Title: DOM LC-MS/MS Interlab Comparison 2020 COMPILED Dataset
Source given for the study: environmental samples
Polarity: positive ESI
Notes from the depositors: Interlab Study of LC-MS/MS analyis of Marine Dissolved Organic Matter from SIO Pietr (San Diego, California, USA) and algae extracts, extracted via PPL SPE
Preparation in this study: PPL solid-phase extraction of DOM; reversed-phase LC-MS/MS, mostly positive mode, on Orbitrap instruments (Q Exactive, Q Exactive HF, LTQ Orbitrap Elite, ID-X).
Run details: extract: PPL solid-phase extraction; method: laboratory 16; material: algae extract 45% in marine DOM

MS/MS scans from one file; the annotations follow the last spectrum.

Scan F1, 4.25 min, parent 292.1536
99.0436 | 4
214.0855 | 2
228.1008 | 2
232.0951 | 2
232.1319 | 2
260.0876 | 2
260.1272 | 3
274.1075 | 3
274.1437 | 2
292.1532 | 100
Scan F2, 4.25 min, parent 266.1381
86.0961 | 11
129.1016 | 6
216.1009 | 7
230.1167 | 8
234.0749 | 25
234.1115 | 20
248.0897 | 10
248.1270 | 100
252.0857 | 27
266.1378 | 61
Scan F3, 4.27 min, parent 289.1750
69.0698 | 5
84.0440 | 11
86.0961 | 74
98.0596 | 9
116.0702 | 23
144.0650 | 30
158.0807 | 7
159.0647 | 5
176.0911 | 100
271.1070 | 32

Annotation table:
F1 (292.1536): Ion formula C16H22NO4+; adduct and structure open. Confidence 0.97.
Peak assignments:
- 292.1532 precursor
- 274.1437 C16H20NO3+ (H2O lost)
- 260.1272 C15H18NO3+ (CH4O lost)
- 232.1319 C14H18NO2+ (C2H4O2 lost)
- 228.1008 C14H14NO2+ (C2H8O2 lost)
- 214.0855 C13H12NO2+ (C3H10O2 lost)
- 99.0436 C5H7O2+
F2 (266.1381): Ion formula C14H20NO4+; adduct and structure open. Confidence 1.00.
Peak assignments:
- 266.1378 precursor
- 248.1270 C14H18NO3+ (H2O lost)
- 234.1115 C13H16NO3+ (CH4O lost)
- 230.1167 C14H16NO2+ (2 H2O lost)
- 216.1009 C13H14NO2+ (CH6O2 lost)
- 86.0961 C5H12N+
F3 (289.1750): Likely formula C13H24N2O5 ([M+H]+, ion C13H25N2O5+). Likely class: Carboxylic acids and derivatives.
Peak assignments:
- 176.0911 C7H14NO4+
- 159.0647 C7H11O4+
- 158.0807 C7H12NO3+
- 144.0650 C6H10NO3+
- 116.0702 C5H10NO2+
- 98.0596 C5H8NO+
- 86.0961 C5H12N+
- 84.0440 C4H6NO+
- 69.0698 C5H9+
